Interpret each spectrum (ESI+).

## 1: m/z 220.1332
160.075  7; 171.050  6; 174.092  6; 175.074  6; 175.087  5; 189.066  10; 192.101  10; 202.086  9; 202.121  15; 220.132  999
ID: The ion is C13H18NO2+. RT = 1.3 min.
Fragment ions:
  220.132 precursor
  202.121 C13H16NO+
  192.101 C11H14NO2+
  174.092 C11H12NO+
  160.075 C10H10NO+

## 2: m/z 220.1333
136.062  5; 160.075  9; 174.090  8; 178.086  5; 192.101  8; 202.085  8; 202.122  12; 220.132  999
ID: Likely formula C13H17NO2 ([M+H]+, ion C13H18NO2+). RT = 1.7 min.
Fragment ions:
  220.132 precursor
  202.122 C13H16NO+
  192.101 C11H14NO2+
  178.086 C10H12NO2+
  174.090 C11H12NO+
  160.075 C10H10NO+

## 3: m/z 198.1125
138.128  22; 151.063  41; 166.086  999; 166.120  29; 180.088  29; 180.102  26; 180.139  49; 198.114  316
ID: Likely formula C10H15NO3 ([M+H]+, ion C10H16NO3+). RT = 2.0 min.
Fragment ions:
  198.114 precursor
  166.086 C9H12NO2+

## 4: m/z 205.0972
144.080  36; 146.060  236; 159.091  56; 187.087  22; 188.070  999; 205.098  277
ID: Putatively Tryptophan (C11H12N2O2, [M+H]+): c1cccc2c(CC(N)C(=O)O)c[nH]c12 Alternative with the same formula: O=C(O)CNCc1c[nH]c2ccccc12. (Organoheterocyclic compounds > Indoles and derivatives). RT = 2.0 min.
Fragment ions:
  205.098 precursor
  188.070 C11H10NO2+
  159.091 C10H11N2+
  146.060 C9H8NO+
  144.080 C10H10N+

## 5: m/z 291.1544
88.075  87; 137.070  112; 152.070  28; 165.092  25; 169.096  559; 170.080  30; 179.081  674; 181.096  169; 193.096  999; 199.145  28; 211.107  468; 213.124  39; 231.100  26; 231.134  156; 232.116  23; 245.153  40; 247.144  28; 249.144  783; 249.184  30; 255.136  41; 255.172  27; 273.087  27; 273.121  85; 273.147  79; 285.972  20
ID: Likely formula C12H22N2O6 ([M+H]+, ion C12H23N2O6+). RT = 1.1 min.
Fragment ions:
  249.144 C10H21N2O5+
  231.134 C10H19N2O4+
  211.107 C10H15N2O3+
  193.096 C10H13N2O2+
  181.096 C9H13N2O2+
  179.081 C9H11N2O2+
  169.096 C8H13N2O2+
  137.070 C7H9N2O+
  88.075 C4H10NO+

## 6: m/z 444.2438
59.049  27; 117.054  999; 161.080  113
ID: Likely formula C18H34O11 ([M+NH4]+, ion C18H38NO11+). Likely class: Carboxylic acids and derivatives. RT = 4.7 min.
Fragment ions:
  161.080 C7H13O4+
  117.054 C5H9O3+
Ranked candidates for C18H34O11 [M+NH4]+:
  COC(=O)COCCOCCOCCOCCOCCOCCOCC(=O)OC, p=0.46
  O=C(O)CCOCCOCCOCCOCCOCCOCCOCCC(=O)O, p=0.05
  other, p=0.49

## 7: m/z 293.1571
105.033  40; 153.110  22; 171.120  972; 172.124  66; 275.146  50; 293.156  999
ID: No annotation. RT = 3.4 min

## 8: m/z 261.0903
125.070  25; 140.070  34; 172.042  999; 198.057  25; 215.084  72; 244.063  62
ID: Likely formula C10H16N2O4S ([M+H]+, ion C10H17N2O4S+). Likely class: Carboxylic acids and derivatives. RT = 1.2 min.
Fragment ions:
  244.063 C10H14NO4S+
  215.084 C9H15N2O2S+
  172.042 C7H10NO2S+

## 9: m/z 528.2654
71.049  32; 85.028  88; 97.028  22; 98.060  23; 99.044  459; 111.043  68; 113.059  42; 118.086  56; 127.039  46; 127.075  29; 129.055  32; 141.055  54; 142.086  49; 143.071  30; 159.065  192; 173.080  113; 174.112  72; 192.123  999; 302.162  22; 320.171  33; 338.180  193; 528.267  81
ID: Likely formula C22H41NO13 ([M+H]+, ion C22H42NO13+). Likely class: Organooxygen compounds. RT = 0.9 min.
Fragment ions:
  528.267 precursor
  338.180 C14H28NO8+
  192.123 C8H18NO4+
  174.112 C8H16NO3+
  173.080 C8H13O4+
  159.065 C7H11O4+
  142.086 C7H12NO2+
  141.055 C7H9O3+
  127.039 C6H7O3+
  118.086 C5H12NO2+
  113.059 C6H9O2+
  111.043 C6H7O2+
  99.044 C5H7O2+
  85.028 C4H5O2+

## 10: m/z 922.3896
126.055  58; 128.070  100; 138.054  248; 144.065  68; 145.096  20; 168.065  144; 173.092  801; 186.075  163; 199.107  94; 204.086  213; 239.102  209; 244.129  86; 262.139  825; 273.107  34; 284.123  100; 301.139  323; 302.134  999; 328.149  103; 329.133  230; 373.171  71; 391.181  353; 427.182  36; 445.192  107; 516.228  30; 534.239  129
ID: Formula C37H59N7O20, ion [M+H]+. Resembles (NAG)(anNAM)-AemA (CC(=O)NC1C(OC2C3COC(O3)C(NC(C)=O)C2OC(C)C(=O)NC(C)C(=O)NC(CCC(=O)NC(CCCC(N)C(=O)O)C(=O)NC(C)C(=O)O)C(=O)O)OC(CO)C(O)C1O) but not peak for peak; possibly an isomer. Belongs to Organic acids and derivatives / Carboxylic acids and derivatives. RT = 2.1 min.
Fragment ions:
  391.181 C15H27N4O8+
  373.171 C15H25N4O7+
  262.139 C10H20N3O5+
  244.129 C10H18N3O4+
  239.102 C11H15N2O4+
  204.086 C8H14NO5+
  199.107 C9H15N2O3+
  186.075 C8H12NO4+
  173.092 C7H13N2O3+
  168.065 C8H10NO3+
  145.096 C6H13N2O2+
  144.065 C6H10NO3+
  138.054 C7H8NO2+
  128.070 C6H10NO2+
  126.055 C6H8NO2+

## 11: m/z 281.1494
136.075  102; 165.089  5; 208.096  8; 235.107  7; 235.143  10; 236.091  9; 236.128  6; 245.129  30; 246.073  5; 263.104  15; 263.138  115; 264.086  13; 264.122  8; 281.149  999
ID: Ion formula probably C14H21N2O4+. RT = 1.6 min.
Fragment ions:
  281.149 precursor
  264.122 C14H18NO4+
  263.138 C14H19N2O3+
  236.128 C13H18NO3+
  236.091 C12H14NO4+
  235.143 C13H19N2O2+
  235.107 C12H15N2O3+
  208.096 C11H14NO3+
  136.075 C8H10NO+

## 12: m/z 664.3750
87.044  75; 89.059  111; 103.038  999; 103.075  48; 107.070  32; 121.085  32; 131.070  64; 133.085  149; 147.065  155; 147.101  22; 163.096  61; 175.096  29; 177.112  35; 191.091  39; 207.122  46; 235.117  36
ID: Likely formula C28H54O16 ([M+NH4]+, ion C28H58NO16+). Likely class: Carboxylic acids and derivatives. RT = 4.3 min.
Fragment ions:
  207.122 C9H19O5+
  163.096 C7H15O4+
  147.065 C6H11O4+
  133.085 C6H13O3+
  131.070 C6H11O3+
  103.075 C5H11O2+
  103.038 C4H7O3+
  89.059 C4H9O2+
  87.044 C4H7O2+
Ranked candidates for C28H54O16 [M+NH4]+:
  COC(=O)CCOCCOCCOCCOCCOCCOCCOCCOCCOCCOCCOCCOCC(=O)O, p=0.23
  CC(=O)OCCOCCOCCOCCOCCOCCOCCOCCOCCOCCOCCOCCOCC(=O)O, p=0.11
  COC(=O)COCCOCCOCCOCCOCCOCCOCCOCCOCCOCCOCCOCC(=O)OC, p=0.09
  COC(=O)CCOCCOCCOCCOCCOCCOCCOCCOCCOCCOCCOCCOC(=O)OC (in silico), p=0.03
  other, p=0.54

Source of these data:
Source given for the study: environmental samples
Acquired on: LTQ Orbitrap Elite
Latitude and longitude as deposited: 32.58 N, 117.13 W
Site: Imperial Beach
Setting: surf zone
Extract: PPL solid-phase extraction
Method: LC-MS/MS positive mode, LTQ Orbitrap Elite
Material: seawater or river water
Project: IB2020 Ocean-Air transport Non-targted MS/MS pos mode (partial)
